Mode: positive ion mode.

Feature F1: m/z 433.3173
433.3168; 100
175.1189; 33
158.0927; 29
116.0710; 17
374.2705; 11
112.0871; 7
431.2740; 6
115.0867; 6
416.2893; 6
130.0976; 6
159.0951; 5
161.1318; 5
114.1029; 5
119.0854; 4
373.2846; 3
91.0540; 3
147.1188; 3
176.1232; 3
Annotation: Ion C24H41N4O3+, likely [M+H]+ of C24H40N4O3; structure open. Class: Carboxylic acids and derivatives. Elutes at 5.6 min.

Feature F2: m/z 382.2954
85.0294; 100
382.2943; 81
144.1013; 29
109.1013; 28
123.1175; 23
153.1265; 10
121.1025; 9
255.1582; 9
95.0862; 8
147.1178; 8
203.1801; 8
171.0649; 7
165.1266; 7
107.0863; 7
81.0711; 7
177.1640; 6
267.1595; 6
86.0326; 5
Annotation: Lipid: CAR 15:2 (C22H39NO4, [M+H]+). The chain is known only by its carbons and double bonds. Elutes at 5.6 min.

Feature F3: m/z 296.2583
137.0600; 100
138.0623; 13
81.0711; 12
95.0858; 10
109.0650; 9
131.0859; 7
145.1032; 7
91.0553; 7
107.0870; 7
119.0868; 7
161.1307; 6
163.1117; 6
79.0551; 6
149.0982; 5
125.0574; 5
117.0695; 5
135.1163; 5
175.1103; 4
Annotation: Ion formula C18H34NO2+; adduct and structure open. Elutes at 5.6 min.

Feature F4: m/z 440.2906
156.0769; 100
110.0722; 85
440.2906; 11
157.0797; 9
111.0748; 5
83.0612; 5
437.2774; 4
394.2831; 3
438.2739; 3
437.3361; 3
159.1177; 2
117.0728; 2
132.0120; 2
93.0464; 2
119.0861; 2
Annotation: Ion C26H38N3O3+, likely [M+H]+ of C26H37N3O3; structure open. Class: Carboxylic acids and derivatives. Elutes at 5.7 min.

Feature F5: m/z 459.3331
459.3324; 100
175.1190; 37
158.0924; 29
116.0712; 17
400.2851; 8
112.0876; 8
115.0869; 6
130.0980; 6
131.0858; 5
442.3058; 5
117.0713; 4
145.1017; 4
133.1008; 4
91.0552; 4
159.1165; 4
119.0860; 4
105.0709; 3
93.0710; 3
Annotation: Ion C26H43N4O3+, likely [M+H]+ of C26H42N4O3; structure open. Elutes at 5.8 min.

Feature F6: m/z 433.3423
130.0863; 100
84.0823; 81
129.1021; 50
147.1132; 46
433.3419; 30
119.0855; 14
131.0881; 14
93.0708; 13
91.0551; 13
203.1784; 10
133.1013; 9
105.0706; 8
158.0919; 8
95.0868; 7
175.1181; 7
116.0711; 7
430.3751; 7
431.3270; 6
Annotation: Fragment formulas: 147.1132 C6H15N2O2+, 130.0863 C6H12NO2+, 129.1021 C6H13N2O+, 119.0855 C9H11+. [M+H]+ of FA 20:4 amide of lysine, C26H44N2O3. Elutes at 5.9 min.

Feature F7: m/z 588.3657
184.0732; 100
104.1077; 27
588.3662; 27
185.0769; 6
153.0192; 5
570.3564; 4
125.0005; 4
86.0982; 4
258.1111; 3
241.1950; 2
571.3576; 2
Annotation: [M+H]+ of PC 22:3, C30H54NO8P. Elutes at 5.9 min.

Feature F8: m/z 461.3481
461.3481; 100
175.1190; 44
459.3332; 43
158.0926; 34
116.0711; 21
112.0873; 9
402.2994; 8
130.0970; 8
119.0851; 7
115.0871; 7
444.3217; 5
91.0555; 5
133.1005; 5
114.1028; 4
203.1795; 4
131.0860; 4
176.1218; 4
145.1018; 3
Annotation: Lipid FA 20:4 amide of arginine (C26H44N4O3, [M+H]+), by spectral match. Class: N-acyl amide. Elutes at 5.9 min.

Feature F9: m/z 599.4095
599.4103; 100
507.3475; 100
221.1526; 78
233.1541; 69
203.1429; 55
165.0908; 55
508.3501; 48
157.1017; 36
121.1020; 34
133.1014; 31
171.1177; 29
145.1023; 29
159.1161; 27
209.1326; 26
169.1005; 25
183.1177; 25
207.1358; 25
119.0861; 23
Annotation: Ion formula C40H55O4+; adduct and structure open. Class: Prenol lipids. Elutes at 6.0 min.

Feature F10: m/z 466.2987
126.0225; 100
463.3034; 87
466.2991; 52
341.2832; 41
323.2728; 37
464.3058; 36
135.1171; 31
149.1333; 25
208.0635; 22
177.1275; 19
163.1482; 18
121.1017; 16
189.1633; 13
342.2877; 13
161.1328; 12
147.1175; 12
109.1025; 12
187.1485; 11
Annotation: Ion formula C26H44NO4S+; adduct and structure open. Class: Steroids and steroid derivatives. Elutes at 6.1 min.

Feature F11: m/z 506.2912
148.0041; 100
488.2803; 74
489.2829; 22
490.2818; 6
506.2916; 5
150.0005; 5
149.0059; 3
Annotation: Ion C26H45NNaO5S+, likely [M+Na]+ of C26H45NO5S; structure open. Class: Steroids and steroid derivatives. Elutes at 6.1 min.
Candidates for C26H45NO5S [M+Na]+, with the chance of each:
  CC(CCC(=O)NCCS(=O)(=O)O)C1CCC2C3C(O)CC4CCCCC4(C)C3CCC12C, p=8%
  CC(CCC(=O)NCCS(=O)(=O)O)C1CCC2C3CCC4CC(O)CCC4(C)C3CC(C)C12, p=4%
  none of these, p=88%

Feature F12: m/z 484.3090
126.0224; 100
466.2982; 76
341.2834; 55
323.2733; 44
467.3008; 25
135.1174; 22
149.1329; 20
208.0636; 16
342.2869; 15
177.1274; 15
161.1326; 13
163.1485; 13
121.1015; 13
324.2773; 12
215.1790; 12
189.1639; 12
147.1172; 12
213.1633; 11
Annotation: Putatively Taurolithocholic acid (C26H45NO5S, [M+H]+): C1CC2C(CCC3CC(O)CCC32C)C2CCC(C(C)CCC(=O)NCCS(=O)(=O)O)C12C. Belongs to Lipids and lipid-like molecules > Steroids and steroid derivatives. Elutes at 6.1 min.

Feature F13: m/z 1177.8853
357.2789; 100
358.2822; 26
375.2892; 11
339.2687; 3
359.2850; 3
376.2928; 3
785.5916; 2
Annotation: No annotation. Elutes at 6.3 min.

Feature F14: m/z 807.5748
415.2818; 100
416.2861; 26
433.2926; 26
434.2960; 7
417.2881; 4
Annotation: Ion formula C48H80NaO8+; adduct and structure open. Class: Steroids and steroid derivatives. Elutes at 6.3 min.

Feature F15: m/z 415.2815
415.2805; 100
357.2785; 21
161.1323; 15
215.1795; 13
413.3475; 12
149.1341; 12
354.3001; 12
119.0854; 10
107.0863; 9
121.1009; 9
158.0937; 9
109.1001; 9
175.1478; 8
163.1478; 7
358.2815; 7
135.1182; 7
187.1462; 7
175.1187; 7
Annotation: Assigned ions: 357.2785 C24H37O2+, 215.1795 C16H23+, 161.1323 C12H17+. Ion formula C24H40NaO4+; adduct and structure open. May be an in-source fragment. Elutes at 6.3 min.

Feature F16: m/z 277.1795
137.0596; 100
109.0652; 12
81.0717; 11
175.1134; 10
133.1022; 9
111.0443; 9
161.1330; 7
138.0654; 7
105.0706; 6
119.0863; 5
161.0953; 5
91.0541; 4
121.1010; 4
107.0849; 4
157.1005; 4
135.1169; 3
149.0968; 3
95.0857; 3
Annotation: Ion formula C17H25O3+; adduct and structure open. Elutes at 6.3 min.

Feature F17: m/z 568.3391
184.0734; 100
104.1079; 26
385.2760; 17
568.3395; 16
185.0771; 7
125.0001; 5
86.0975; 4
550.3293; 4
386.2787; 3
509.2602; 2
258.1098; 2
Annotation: Assigned ions: 184.0734 C5H15NO4P+, 125.0001 C2H6O4P+, 104.1079 C5H14NO+, 86.0975 C5H12N+. Fragments are those of a lysophosphatidylcholine. Mass fits LPC 22:6, C30H50NO7P, as [M+H]+. Elutes at 6.4 min.

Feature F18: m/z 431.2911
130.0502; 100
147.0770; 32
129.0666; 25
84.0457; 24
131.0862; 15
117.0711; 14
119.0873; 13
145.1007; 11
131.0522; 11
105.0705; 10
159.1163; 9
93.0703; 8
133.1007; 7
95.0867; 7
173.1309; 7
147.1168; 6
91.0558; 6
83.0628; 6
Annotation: Fragments: 147.0770 C5H11N2O3+, 130.0502 C5H8NO3+, 129.0666 C5H9N2O2+. Ion C25H39N2O4+, likely [M+H]+ of C25H38N2O4; structure open. Class: Carboxylic acids and derivatives. Elutes at 6.5 min.

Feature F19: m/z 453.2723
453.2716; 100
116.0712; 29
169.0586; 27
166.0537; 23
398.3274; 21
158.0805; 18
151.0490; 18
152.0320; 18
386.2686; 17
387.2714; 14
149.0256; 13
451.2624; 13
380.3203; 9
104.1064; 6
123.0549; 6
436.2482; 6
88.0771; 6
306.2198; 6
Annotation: Ion C25H38N2NaO4+, likely [M+Na]+ of C25H38N2O4; structure open. Class: Carboxylic acids and derivatives. This ion alone may not settle the call. Elutes at 6.5 min.

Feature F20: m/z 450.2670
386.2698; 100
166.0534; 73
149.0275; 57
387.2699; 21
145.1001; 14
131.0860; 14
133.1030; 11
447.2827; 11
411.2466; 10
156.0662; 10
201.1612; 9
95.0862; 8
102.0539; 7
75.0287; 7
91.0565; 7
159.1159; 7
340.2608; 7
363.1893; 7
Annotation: Assigned ions: 386.2698 C24H36NO3+, 166.0534 C5H12NO3S+. Ion C25H40NO4S+, likely [M+H]+ of C25H39NO4S; structure open. Class: Carboxylic acids and derivatives. Elutes at 6.6 min.

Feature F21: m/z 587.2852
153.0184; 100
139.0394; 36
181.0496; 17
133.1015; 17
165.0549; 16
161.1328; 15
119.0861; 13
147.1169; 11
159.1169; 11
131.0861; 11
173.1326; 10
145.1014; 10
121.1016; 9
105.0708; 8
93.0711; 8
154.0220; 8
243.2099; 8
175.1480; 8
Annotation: Ion formula C32H43O10+; adduct and structure open. Elutes at 6.8 min.

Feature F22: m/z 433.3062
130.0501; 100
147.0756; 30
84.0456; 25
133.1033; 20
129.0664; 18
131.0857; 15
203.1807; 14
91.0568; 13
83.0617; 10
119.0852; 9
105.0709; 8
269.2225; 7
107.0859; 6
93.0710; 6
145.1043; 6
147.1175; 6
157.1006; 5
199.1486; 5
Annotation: [M+H]+ of FA 20:4 amide of glutamine, C25H40N2O4; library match, given at the level the spectrum supports. The chain is known only by its carbons and double bonds. Elutes at 6.8 min.

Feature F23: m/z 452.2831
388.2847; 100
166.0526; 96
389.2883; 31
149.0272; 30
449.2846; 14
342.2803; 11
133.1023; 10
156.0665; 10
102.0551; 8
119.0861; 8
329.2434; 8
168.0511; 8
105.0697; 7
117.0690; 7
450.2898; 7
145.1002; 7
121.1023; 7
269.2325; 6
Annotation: Ion C25H42NO4S+, likely [M+H]+ of C25H41NO4S; structure open. Class: Carboxylic acids and derivatives. Elutes at 6.9 min.

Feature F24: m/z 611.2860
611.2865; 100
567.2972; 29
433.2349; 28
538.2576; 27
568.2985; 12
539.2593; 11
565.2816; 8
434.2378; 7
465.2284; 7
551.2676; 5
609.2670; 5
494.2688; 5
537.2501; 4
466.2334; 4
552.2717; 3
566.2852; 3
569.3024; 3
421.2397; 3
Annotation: Ion C35H39N4O6+, likely [M+H]+ of C35H38N4O6; structure open. Class: Tetrapyrroles and derivatives. Elutes at 6.9 min.

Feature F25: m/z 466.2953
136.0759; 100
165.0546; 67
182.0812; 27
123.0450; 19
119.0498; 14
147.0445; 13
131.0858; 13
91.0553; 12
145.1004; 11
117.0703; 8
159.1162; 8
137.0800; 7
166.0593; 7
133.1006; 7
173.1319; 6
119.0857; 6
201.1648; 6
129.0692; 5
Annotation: [M+H]+ of FA 20:5 amide of tyrosine, C29H39NO4; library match, given at the level the spectrum supports. The chain is known only by its carbons and double bonds. Elutes at 7.0 min.

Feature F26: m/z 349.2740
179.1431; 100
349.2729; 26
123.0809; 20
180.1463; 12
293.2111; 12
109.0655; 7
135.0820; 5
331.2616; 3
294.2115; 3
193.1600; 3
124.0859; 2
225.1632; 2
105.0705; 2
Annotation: Ion C22H37O3+, likely [M+H]+ of C22H36O3; structure open. Elutes at 7.3 min.
Candidates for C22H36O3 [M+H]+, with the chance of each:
  12,15-Epoxy-13,14-dimethyleicosa-10,12,14-trienoic acid, CCCCCc1oc(C=CCCCCCCCCC(=O)O)c(C)c1C, p=50%
  10-(4-octylfuran-3-yl)dec-8-enoic acid, CCCCCCCCc1cocc1CC=CCCCCCCC(=O)O, p=4%
  none of these, p=46%

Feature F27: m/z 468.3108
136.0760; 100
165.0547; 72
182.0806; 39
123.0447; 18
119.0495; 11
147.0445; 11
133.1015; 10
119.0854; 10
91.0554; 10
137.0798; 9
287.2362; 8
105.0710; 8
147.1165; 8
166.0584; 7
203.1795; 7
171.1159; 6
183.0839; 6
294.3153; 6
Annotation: [M+H]+ of FA 20:4 amide of tyrosine, C29H41NO4; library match, given at the level the spectrum supports. Elutes at 7.3 min.

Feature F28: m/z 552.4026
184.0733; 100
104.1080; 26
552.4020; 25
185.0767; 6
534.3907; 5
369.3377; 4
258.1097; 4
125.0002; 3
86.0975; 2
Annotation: Lipid: LPC 20:0 (C28H58NO7P, [M+H]+). Elutes at 7.3 min.

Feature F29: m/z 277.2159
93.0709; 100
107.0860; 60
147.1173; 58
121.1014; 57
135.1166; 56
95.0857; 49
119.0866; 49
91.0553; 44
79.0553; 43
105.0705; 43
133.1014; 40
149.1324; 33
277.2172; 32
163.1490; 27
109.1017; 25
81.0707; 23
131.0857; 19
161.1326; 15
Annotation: Ion formula C18H29O2+; adduct and structure open. Elutes at 7.4 min.

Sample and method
Species: Kyphosus cinerascens
MS platform: maXis
Preparation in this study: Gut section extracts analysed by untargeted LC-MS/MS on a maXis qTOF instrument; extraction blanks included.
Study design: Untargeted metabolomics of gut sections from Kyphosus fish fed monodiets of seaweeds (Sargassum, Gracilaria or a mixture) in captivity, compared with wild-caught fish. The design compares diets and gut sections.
Run details: treatment: wild diet; material: gut (foregut or midgut); setting: wild-caught
Title: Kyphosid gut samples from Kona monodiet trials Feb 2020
